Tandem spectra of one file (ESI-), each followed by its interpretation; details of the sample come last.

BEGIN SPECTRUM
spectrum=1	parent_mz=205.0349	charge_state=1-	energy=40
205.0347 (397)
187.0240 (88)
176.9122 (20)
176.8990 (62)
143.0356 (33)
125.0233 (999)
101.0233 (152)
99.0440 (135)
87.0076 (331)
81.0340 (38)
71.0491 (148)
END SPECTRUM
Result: Putatively 2-methylcitrate (C7H10O7, [M-H]-): OC(=O)C(O)(CC(=O)O)C(C)C(=O)O No standard was run, so an isomer is possible. Class: Organic acids and derivatives / Carboxylic acids and derivatives. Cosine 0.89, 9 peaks. tR 1.8 min.
Assigned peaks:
- m/z 71.0491 C4H7O-
- m/z 81.0340 C5H5O-
- m/z 87.0076 C3H3O3-
- m/z 99.0440 C5H7O2-
- m/z 101.0233 C4H5O3-
- m/z 125.0233 C6H5O3- (CH4O4 lost)
- m/z 187.0240 C7H7O6- (H2O lost)
- m/z 205.0347 C7H9O7- precursor

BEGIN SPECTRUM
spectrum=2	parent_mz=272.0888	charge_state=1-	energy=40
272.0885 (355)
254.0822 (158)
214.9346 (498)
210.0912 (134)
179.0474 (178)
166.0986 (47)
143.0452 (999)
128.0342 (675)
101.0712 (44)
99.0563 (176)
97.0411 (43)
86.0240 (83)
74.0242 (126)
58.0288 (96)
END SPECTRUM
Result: Composition C10H14N3O6-; not identified further. Likely class: Carboxylic acids and derivatives. tR 1.8 min.
Assigned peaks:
- m/z 58.0288 C2H4NO-
- m/z 74.0242 C2H4NO2-
- m/z 86.0240 C3H4NO2-
- m/z 97.0411 C4H5N2O-
- m/z 99.0563 C4H7N2O-
- m/z 101.0712 C4H9N2O-
- m/z 128.0342 C5H6NO3-
- m/z 143.0452 C5H7N2O3-
- m/z 166.0986 C8H12N3O-
- m/z 272.0885 C10H14N3O6- precursor

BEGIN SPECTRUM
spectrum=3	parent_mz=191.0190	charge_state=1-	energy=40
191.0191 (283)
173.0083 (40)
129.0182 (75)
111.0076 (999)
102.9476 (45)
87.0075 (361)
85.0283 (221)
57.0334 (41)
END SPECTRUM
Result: Neutral formula C6H8O7 ([M-H]-); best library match Citric acid, SMILES OC(=O)C(O)(CC(=O)O)CC(=O)O. (Carboxylic acids and derivatives). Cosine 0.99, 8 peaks. tR 1.9 min.
Assigned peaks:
- m/z 57.0334 C3H5O-
- m/z 85.0283 C4H5O2-
- m/z 87.0075 C3H3O3-
- m/z 111.0076 C5H3O3- (CH4O4 lost)
- m/z 129.0182 C5H5O4- (CH2O3 lost)
- m/z 173.0083 C6H5O6- (H2O lost)
- m/z 191.0191 C6H7O7- precursor

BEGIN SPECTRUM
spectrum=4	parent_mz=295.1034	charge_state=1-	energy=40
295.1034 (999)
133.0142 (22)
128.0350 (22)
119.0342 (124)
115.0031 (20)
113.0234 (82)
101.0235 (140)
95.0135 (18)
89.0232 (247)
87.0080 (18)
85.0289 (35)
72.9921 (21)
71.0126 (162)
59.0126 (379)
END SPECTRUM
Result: Ion C11H19O9-, likely [M-H]- of C11H20O9; structure open. tR 1.9 min.
Assigned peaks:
- m/z 59.0126 C2H3O2-
- m/z 71.0126 C3H3O2-
- m/z 72.9921 C2HO3-
- m/z 85.0289 C4H5O2-
- m/z 87.0080 C3H3O3-
- m/z 89.0232 C3H5O3-
- m/z 95.0135 C5H3O2-
- m/z 101.0235 C4H5O3-
- m/z 113.0234 C5H5O3-
- m/z 115.0031 C4H3O4-
- m/z 119.0342 C4H7O4-
- m/z 133.0142 C4H5O5-
- m/z 295.1034 C11H19O9- precursor

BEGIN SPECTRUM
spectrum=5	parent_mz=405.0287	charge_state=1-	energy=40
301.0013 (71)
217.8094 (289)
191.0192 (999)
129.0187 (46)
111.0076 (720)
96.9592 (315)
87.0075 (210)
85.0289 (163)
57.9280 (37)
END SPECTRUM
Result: Formula C18H14O9S ([M-H]-), rings plus double bonds: 12. No structure assigned. tR 2.0 min.
Assigned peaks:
- m/z 85.0289 C4H5O2-
- m/z 87.0075 C3H3O3-
- m/z 96.9592 HO4S-
- m/z 111.0076 C5H3O3-
- m/z 129.0187 C5H5O4-
- m/z 191.0192 C6H7O7-
- m/z 301.0013 C11H9O8S-

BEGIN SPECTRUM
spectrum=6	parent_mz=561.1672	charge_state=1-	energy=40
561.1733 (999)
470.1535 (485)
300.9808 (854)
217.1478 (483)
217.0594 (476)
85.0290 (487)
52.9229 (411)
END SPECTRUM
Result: No confident match or formula. tR 2.1 min.

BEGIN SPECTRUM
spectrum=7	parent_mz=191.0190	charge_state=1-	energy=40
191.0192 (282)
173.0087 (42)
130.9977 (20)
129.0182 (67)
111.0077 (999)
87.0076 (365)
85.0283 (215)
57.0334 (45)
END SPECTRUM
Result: Level 2: Citric acid | C6H8O7 | [M-H]- | O=C(O)CC(O)(CC(=O)O)C(=O)O. (Organic acids and derivatives > Carboxylic acids and derivatives). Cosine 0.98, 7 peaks. tR 2.1 min.
Assigned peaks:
- m/z 57.0334 C3H5O-
- m/z 85.0283 C4H5O2-
- m/z 87.0076 C3H3O3-
- m/z 111.0077 C5H3O3- (CH4O4 lost)
- m/z 129.0182 C5H5O4- (CH2O3 lost)
- m/z 130.9977 C4H3O5- (C2H4O2 lost)
- m/z 173.0087 C6H5O6- (H2O lost)
- m/z 191.0192 C6H7O7- precursor

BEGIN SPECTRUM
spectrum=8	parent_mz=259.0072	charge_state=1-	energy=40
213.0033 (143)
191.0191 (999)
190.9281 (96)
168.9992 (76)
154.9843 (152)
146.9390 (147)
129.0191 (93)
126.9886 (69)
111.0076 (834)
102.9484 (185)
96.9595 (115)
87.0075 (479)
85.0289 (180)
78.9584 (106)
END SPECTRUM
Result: Composition C7H8NaO9-; not identified further. Likely class: Carboxylic acids and derivatives. Another ion of the same compound would help confirm this. tR 2.1 min.
Assigned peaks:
- m/z 85.0289 C4H5O2-
- m/z 87.0075 C3H3O3-
- m/z 111.0076 C5H3O3-
- m/z 126.9886 CH3O7-
- m/z 129.0191 C5H5O4-
- m/z 191.0191 C6H7O7- (CHNaO2 lost)

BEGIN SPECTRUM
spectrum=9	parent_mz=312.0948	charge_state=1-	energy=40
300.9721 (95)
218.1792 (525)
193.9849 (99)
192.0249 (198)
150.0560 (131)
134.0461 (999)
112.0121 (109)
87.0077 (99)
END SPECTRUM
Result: Composition C11H14N5O6-; not identified further. tR 2.1 min.
Assigned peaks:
- m/z 87.0077 C3H3O3-
- m/z 134.0461 C5H4N5-
- m/z 150.0560 C8H8NO2-
- m/z 192.0249 C4H6N3O6-

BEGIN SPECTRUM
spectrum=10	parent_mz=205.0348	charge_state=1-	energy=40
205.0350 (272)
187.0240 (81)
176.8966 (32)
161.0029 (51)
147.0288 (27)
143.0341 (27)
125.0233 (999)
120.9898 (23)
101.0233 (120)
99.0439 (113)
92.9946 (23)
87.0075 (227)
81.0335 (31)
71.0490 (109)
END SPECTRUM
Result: Composition C7H9O7-; not identified further. Likely class: Carboxylic acids and derivatives. tR 2.2 min.
Assigned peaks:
- m/z 71.0490 C4H7O-
- m/z 87.0075 C3H3O3-
- m/z 99.0439 C5H7O2-
- m/z 101.0233 C4H5O3-
- m/z 125.0233 C6H5O3- (CH4O4 lost)
- m/z 187.0240 C7H7O6- (H2O lost)
- m/z 205.0350 C7H9O7- precursor

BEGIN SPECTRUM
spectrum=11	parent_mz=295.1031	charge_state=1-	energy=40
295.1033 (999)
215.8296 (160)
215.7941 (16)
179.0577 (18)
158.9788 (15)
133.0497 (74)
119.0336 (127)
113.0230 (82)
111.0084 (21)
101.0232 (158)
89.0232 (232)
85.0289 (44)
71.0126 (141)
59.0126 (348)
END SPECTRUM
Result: Ion C11H19O9-, likely [M-H]- of C11H20O9; structure open. tR 2.3 min.
Assigned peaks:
- m/z 59.0126 C2H3O2-
- m/z 71.0126 C3H3O2-
- m/z 85.0289 C4H5O2-
- m/z 89.0232 C3H5O3-
- m/z 101.0232 C4H5O3-
- m/z 111.0084 C5H3O3-
- m/z 113.0230 C5H5O3-
- m/z 119.0336 C4H7O4-
- m/z 133.0497 C5H9O4-
- m/z 295.1033 C11H19O9- precursor

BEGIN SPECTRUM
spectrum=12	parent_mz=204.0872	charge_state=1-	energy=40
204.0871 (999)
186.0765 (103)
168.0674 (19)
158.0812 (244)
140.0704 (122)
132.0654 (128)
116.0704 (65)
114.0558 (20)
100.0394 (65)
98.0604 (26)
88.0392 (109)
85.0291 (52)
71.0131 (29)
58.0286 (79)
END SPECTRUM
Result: Tentative composition C8H14NO5-. tR 2.3 min.
Assigned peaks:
- m/z 58.0286 C2H4NO-
- m/z 71.0131 C3H3O2-
- m/z 85.0291 C4H5O2-
- m/z 88.0392 C3H6NO2-
- m/z 98.0604 C5H8NO-
- m/z 100.0394 C4H6NO2-
- m/z 114.0558 C5H8NO2- (C3H6O3 lost)
- m/z 116.0704 C5H10NO2- (C3H4O3 lost)
- m/z 132.0654 C5H10NO3- (C3H4O2 lost)
- m/z 140.0704 C7H10NO2- (CH2O2 + H2O lost)
- m/z 158.0812 C7H12NO3- (CH2O2 lost)
- m/z 186.0765 C8H12NO4- (H2O lost)
- m/z 204.0871 C8H14NO5- precursor

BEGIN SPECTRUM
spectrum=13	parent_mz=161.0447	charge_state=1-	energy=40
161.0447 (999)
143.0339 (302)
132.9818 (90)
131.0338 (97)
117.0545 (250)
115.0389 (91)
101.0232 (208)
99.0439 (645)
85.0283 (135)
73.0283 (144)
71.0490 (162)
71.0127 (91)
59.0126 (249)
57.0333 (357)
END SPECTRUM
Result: Composition C6H9O5-; not identified further. Likely class: Fatty Acyls. tR 2.4 min.
Assigned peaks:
- m/z 57.0333 C3H5O-
- m/z 59.0126 C2H3O2-
- m/z 71.0127 C3H3O2- (C3H6O3 lost)
- m/z 71.0490 C4H7O- (C2H2O4 lost)
- m/z 73.0283 C3H5O2- (C3H4O3 lost)
- m/z 85.0283 C4H5O2- (C2H4O3 lost)
- m/z 99.0439 C5H7O2- (CH2O3 lost)
- m/z 101.0232 C4H5O3- (C2H4O2 lost)
- m/z 115.0389 C5H7O3- (CH2O2 lost)
- m/z 117.0545 C5H9O3- (CO2 lost)
- m/z 131.0338 C5H7O4- (CH2O lost)
- m/z 143.0339 C6H7O4- (H2O lost)
- m/z 161.0447 C6H9O5- precursor

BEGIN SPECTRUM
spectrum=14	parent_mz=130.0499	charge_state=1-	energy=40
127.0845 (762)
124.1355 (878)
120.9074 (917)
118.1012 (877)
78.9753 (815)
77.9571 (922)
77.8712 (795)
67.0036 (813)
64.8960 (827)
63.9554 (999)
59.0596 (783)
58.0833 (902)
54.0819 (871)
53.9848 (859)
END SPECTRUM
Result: No annotation. tR 2.4 min.

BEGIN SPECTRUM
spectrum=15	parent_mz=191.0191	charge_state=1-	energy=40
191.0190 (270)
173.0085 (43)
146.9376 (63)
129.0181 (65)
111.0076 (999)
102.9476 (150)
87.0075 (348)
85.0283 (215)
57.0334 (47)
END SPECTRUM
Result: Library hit: Citric acid; C6H8O7; [M-H]-; O=C(O)CC(O)(CC(=O)O)C(=O)O. (Carboxylic acids and derivatives). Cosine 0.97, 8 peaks. tR 2.4 min.
Assigned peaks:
- m/z 57.0334 C3H5O-
- m/z 85.0283 C4H5O2-
- m/z 87.0075 C3H3O3-
- m/z 111.0076 C5H3O3- (CH4O4 lost)
- m/z 129.0181 C5H5O4- (CH2O3 lost)
- m/z 173.0085 C6H5O6- (H2O lost)
- m/z 191.0190 C6H7O7- precursor

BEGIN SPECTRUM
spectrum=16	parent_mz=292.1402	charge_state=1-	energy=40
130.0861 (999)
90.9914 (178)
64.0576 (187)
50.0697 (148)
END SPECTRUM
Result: Composition C12H22NO7-; not identified further. tR 2.4 min.
Assigned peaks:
- m/z 130.0861 C6H12NO2-
Chance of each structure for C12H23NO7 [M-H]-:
- CC(C)CC(N)C(=O)OC1C(O)C(O)OC(CO)C1O, p=0.12
- CC(C)CC(N)C(=O)OCC1OC(O)C(O)C(O)C1O, p=0.05
- CCC(C)C(N)C(=O)OC1C(O)C(O)OC(CO)C1O, p=0.04
- none of these, p=0.79

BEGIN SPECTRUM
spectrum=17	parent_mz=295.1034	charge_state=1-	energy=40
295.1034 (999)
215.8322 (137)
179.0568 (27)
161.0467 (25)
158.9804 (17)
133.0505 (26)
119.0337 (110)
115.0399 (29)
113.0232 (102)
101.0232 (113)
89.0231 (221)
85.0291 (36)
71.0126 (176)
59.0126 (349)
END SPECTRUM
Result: Ion C11H19O9-, likely [M-H]- of C11H20O9; structure open. tR 2.5 min.
Assigned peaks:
- m/z 59.0126 C2H3O2-
- m/z 71.0126 C3H3O2-
- m/z 85.0291 C4H5O2-
- m/z 89.0231 C3H5O3-
- m/z 101.0232 C4H5O3-
- m/z 113.0232 C5H5O3-
- m/z 115.0399 C5H7O3-
- m/z 119.0337 C4H7O4-
- m/z 133.0505 C5H9O4-
- m/z 295.1034 C11H19O9- precursor

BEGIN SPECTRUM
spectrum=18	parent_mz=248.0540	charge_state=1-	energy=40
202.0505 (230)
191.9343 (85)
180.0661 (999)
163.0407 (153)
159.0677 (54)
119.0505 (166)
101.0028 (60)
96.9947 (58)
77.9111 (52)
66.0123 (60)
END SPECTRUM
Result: Composition C10H11NNaO5-; not identified further. Likely class: Carboxylic acids and derivatives. Another ion of the same compound would help confirm this. tR 2.5 min.
Assigned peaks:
- m/z 180.0661 C9H10NO3- (CHNaO2 lost)

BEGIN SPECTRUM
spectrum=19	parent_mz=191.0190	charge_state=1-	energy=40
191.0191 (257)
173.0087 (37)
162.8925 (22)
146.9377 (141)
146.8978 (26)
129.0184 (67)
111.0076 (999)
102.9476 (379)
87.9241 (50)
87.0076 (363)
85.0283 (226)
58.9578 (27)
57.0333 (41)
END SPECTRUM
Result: Putatively Citric acid (C6H8O7, [M-H]-): O=C(O)CC(O)(CC(=O)O)C(=O)O. Compound class: Carboxylic acids and derivatives. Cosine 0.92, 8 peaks. tR 2.6 min.
Assigned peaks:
- m/z 57.0333 C3H5O-
- m/z 85.0283 C4H5O2-
- m/z 87.0076 C3H3O3-
- m/z 111.0076 C5H3O3- (CH4O4 lost)
- m/z 129.0184 C5H5O4- (CH2O3 lost)
- m/z 173.0087 C6H5O6- (H2O lost)
- m/z 191.0191 C6H7O7- precursor

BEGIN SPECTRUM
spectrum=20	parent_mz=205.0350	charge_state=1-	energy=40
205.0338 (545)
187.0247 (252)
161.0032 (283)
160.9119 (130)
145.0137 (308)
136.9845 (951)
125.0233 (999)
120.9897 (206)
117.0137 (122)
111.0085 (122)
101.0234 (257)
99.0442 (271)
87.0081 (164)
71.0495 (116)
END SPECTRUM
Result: Composition C7H9O7-; not identified further. Likely class: Carboxylic acids and derivatives. tR 2.6 min.
Assigned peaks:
- m/z 71.0495 C4H7O-
- m/z 87.0081 C3H3O3-
- m/z 99.0442 C5H7O2-
- m/z 101.0234 C4H5O3-
- m/z 111.0085 C5H3O3- (C2H6O4 lost)
- m/z 125.0233 C6H5O3- (CH4O4 lost)
- m/z 145.0137 C5H5O5- (C2H4O2 lost)
- m/z 187.0247 C7H7O6- (H2O lost)
- m/z 205.0338 C7H9O7- precursor

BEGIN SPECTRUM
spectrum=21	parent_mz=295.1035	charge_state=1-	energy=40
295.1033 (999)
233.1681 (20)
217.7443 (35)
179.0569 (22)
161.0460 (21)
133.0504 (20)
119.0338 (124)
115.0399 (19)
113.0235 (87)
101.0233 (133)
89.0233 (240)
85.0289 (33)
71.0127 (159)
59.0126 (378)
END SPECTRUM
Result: Ion C11H19O9-, likely [M-H]- of C11H20O9; structure open. tR 2.6 min.
Assigned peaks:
- m/z 59.0126 C2H3O2-
- m/z 71.0127 C3H3O2-
- m/z 85.0289 C4H5O2-
- m/z 89.0233 C3H5O3-
- m/z 101.0233 C4H5O3-
- m/z 113.0235 C5H5O3-
- m/z 115.0399 C5H7O3-
- m/z 119.0338 C4H7O4-
- m/z 133.0504 C5H9O4-
- m/z 295.1033 C11H19O9- precursor

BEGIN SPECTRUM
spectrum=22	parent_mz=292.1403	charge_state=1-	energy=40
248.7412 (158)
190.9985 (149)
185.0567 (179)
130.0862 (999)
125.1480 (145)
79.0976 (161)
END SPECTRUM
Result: Composition C12H22NO7-; not identified further. tR 2.6 min.
Assigned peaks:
- m/z 130.0862 C6H12NO2-
Chance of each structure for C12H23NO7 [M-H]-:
- CC(C)CC(N)C(=O)OC1C(O)C(O)OC(CO)C1O, p=0.08
- CC(C)CC(N)C(=O)OCC1OC(O)C(O)C(O)C1O, p=0.03
- none of these, p=0.89

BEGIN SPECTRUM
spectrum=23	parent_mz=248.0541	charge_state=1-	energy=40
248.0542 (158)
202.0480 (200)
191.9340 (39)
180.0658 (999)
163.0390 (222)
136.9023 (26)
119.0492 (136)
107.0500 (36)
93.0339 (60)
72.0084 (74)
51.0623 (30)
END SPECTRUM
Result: Composition C10H11NNaO5-; not identified further. Likely class: Carboxylic acids and derivatives. Another ion of the same compound would help confirm this. tR 2.7 min.
Assigned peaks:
- m/z 72.0084 C2H2NO2-
- m/z 93.0339 C6H5O-
- m/z 119.0492 C8H7O-
- m/z 163.0390 C9H7O3- (CH4NNaO2 lost)
- m/z 180.0658 C9H10NO3- (CHNaO2 lost)
- m/z 202.0480 C9H9NNaO3- (CH2O2 lost)
- m/z 248.0542 C10H11NNaO5- precursor

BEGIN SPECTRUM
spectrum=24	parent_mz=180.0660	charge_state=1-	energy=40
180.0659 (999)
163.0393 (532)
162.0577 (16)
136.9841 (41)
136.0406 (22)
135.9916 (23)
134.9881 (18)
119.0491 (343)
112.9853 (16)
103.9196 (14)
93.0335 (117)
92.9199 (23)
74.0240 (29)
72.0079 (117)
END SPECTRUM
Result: Neutral formula C9H11NO3 ([M-H]-); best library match Tyrosine, SMILES NC(Cc1ccc(O)cc1)C(=O)O. Class: Organic acids and derivatives > Carboxylic acids and derivatives. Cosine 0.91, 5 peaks. Possibly an in-source product of scan 23. tR 2.7 min.
Assigned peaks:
- m/z 72.0079 C2H2NO2-
- m/z 93.0335 C6H5O- (C3H5NO2 lost)
- m/z 119.0491 C8H7O- (CH3NO2 lost)
- m/z 163.0393 C9H7O3- (NH3 lost)
- m/z 180.0659 C9H10NO3- precursor

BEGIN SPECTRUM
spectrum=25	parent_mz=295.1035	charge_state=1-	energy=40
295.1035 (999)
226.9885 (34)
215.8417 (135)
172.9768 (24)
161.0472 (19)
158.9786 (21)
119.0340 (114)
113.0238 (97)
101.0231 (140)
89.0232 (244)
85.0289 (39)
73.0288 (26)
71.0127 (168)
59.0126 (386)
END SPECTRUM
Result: Ion C11H19O9-, likely [M-H]- of C11H20O9; structure open. tR 2.8 min.
Assigned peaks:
- m/z 59.0126 C2H3O2-
- m/z 71.0127 C3H3O2-
- m/z 73.0288 C3H5O2-
- m/z 85.0289 C4H5O2-
- m/z 89.0232 C3H5O3-
- m/z 101.0231 C4H5O3-
- m/z 113.0238 C5H5O3-
- m/z 119.0340 C4H7O4-
- m/z 295.1035 C11H19O9- precursor

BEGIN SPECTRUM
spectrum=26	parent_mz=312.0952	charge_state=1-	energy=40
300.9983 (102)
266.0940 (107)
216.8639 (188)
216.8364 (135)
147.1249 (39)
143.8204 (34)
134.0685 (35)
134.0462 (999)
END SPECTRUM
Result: Composition C11H14N5O6-; not identified further. tR 2.8 min.
Assigned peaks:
- m/z 134.0462 C5H4N5-

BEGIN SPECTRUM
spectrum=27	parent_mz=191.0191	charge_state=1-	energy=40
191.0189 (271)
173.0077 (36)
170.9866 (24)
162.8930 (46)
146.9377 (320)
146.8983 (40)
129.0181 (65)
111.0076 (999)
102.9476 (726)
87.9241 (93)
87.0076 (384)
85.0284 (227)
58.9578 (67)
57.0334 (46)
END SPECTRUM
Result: Level 2: Citric acid | C6H8O7 | [M-H]- | O=C(O)CC(O)(CC(=O)O)C(=O)O. Compound class: Carboxylic acids and derivatives. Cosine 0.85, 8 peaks. tR 2.8 min.
Assigned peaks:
- m/z 57.0334 C3H5O-
- m/z 85.0284 C4H5O2-
- m/z 87.0076 C3H3O3-
- m/z 111.0076 C5H3O3- (CH4O4 lost)
- m/z 129.0181 C5H5O4- (CH2O3 lost)
- m/z 173.0077 C6H5O6- (H2O lost)
- m/z 191.0189 C6H7O7- precursor

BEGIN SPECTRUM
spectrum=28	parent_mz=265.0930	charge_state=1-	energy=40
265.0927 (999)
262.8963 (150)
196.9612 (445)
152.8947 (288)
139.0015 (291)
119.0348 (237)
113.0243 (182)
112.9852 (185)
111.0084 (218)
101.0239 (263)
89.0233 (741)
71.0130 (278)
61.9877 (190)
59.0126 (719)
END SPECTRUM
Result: Composition C10H17O8-; not identified further. tR 2.9 min.
Assigned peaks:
- m/z 59.0126 C2H3O2-
- m/z 71.0130 C3H3O2-
- m/z 89.0233 C3H5O3-
- m/z 101.0239 C4H5O3-
- m/z 111.0084 C5H3O3-
- m/z 113.0243 C5H5O3-
- m/z 119.0348 C4H7O4-
- m/z 265.0927 C10H17O8- precursor

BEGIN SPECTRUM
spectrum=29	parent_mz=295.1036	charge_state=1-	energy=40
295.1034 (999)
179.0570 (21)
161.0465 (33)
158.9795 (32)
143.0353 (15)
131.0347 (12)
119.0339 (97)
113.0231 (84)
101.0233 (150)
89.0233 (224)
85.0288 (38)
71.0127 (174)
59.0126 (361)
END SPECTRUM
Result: Ion C11H19O9-, likely [M-H]- of C11H20O9; structure open. tR 3.0 min.
Assigned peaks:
- m/z 59.0126 C2H3O2-
- m/z 71.0127 C3H3O2-
- m/z 85.0288 C4H5O2-
- m/z 89.0233 C3H5O3-
- m/z 101.0233 C4H5O3-
- m/z 113.0231 C5H5O3-
- m/z 119.0339 C4H7O4-
- m/z 295.1034 C11H19O9- precursor

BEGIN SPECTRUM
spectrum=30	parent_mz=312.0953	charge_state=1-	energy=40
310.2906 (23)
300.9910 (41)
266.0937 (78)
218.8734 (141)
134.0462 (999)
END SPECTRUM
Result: Composition C11H14N5O6-; not identified further. tR 3.0 min.
Assigned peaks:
- m/z 134.0462 C5H4N5-

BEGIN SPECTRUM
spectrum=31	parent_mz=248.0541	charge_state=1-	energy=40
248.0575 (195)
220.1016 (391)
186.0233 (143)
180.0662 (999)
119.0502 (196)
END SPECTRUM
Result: Composition C10H11NNaO5-; not identified further. Likely class: Carboxylic acids and derivatives. Another ion of the same compound would help confirm this. tR 3.1 min.
Assigned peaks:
- m/z 119.0502 C8H7O-
- m/z 180.0662 C9H10NO3- (CHNaO2 lost)

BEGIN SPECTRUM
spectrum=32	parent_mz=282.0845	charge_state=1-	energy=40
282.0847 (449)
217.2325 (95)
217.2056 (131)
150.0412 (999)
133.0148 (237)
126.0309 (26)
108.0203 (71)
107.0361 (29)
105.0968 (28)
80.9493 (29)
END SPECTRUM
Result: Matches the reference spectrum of Guanosine. Formula C10H13N5O5, ion [M-H]-, structure N=c1nc(O)c2ncn(C3OC(CO)C(O)C3O)c2[nH]1. Belongs to Purine nucleosides. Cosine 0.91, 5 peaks. tR 3.1 min.
Assigned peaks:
- m/z 107.0361 C4H3N4-
- m/z 108.0203 C4H2N3O-
- m/z 126.0309 C4H4N3O2-
- m/z 150.0412 C5H4N5O-
- m/z 282.0847 C10H12N5O5- precursor

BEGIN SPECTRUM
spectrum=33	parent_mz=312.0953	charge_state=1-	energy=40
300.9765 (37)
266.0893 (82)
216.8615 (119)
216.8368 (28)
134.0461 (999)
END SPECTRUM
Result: Composition C11H14N5O6-; not identified further. tR 3.1 min.
Assigned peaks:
- m/z 134.0461 C5H4N5-

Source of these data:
Source: Triticum aestivum
Acquired on: Thermo Q Exactive HF-X Orbitrap
Strain: Zhoumai 22
Material: grain
Method: negative polarity, C18
Extract: 80% methanol
Sample: sample source: wheat grains; cultivar: ZM22
Data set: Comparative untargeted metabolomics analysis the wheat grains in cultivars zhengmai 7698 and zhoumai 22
